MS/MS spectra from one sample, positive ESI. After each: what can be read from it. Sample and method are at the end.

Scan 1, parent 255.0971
69.0338 8 (C4H5O+ (C7H10N2O4 lost)),
70.0653 1,
71.0494 3 (C4H7O+ (C7H8N2O4 lost)),
72.0810 5 (C4H10N+ (C7H5NO5 lost)),
84.0809 2,
95.0604 1,
99.0441 2,
110.0713 5,
118.0863 6 (C5H12NO2+ (C6H3NO3 lost)),
120.0657 2,
121.0397 9 (C6H5N2O+ (C5H10O4 lost)),
123.0553 1,
137.0461 48,
138.0502 4,
139.0504 68 (C6H7N2O2+ (C5H8O3 lost)),
140.0542 5,
237.0867 2,
255.0972 100 (precursor)
-> The ion is C11H15N2O5+. Confidence 0.98. Observed at 24 s.

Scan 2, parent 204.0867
60.0448 25 (C2H6NO+ (C6H8O4 lost)),
72.0810 21 (C4H10N+ (C4H4O5 lost)),
84.0445 29 (C4H6NO+ (C4H8O4 lost)),
84.0808 11 (C5H10N+ (C3H4O5 lost)),
96.0443 12 (C5H6NO+ (C3H8O4 lost)),
98.0600 13 (C5H8NO+ (C3H6O4 lost)),
112.0757 13 (C6H10NO+ (C2H4O4 lost)),
116.0707 21 (C5H10NO2+ (C3H4O3 lost)),
118.0863 11 (C5H12NO2+ (C3H2O3 lost)),
126.0551 62 (C6H8NO2+ (C2H6O3 lost)),
138.0552 100 (C7H8NO2+ (CH6O3 lost)),
139.0586 10,
144.0657 44 (C6H10NO3+ (C2H4O2 lost)),
148.1332 10,
159.1126 9,
160.0790 11,
168.0654 13 (C8H10NO3+ (2 H2O lost)),
186.0762 12 (C8H12NO4+ (H2O lost))
-> The ion is C8H14NO5+. Class: Organooxygen compounds. Possibly formed in the source. Confidence 1.00. Observed at 25 s.

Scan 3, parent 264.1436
86.0965 28 (C5H12N+ (C6H10O6 lost)),
98.0964 6 (C6H12N+ (C5H10O6 lost)),
122.0713 11,
126.0550 5 (C6H8NO2+ (C5H14O4 lost)),
131.0578 12,
132.1021 9 (C6H14NO2+ (C5H8O4 lost)),
138.0551 12,
164.1069 5 (C10H14NO+ (CH8O5 lost)),
182.1177 20 (C10H16NO2+ (CH6O4 lost)),
200.1283 100 (C10H18NO3+ (CH2O2 + H2O lost)),
201.1318 14,
210.1124 5 (C11H16NO3+ (3 H2O lost)),
218.1386 26 (C10H20NO4+ (CH2O2 lost)),
228.1228 58 (C11H18NO4+ (2 H2O lost)),
229.1262 9,
246.1333 72 (C11H20NO5+ (H2O lost)),
247.1365 12,
264.1435 5 (precursor)
-> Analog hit: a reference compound | CC(C)CC(NC(C=O)C(O)C(O)C(O)CO)C(=O)O | [M+H]+ | delta -30.0106 | -CH2O. So [M+H]+ of C11H21NO6. The formula is firmer than the structure. Observed at 27 s.

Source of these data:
Species: Mus musculus
Mass spectrometer: Q-Exactive
Preparation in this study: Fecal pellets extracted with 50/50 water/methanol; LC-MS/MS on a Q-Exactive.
Extract: 50/50 water/methanol
Material: feces
Setting: On counter
Dose: 4 weeks
Time: collection 2
Treatment: room air control
Latitude and longitude as deposited: 32.84 N, 117.26 W
Medium: high-fat diet
Cage: 11
Genotype: LDLR knockout
Project: Mouse Fecal Metabolites
MassIVE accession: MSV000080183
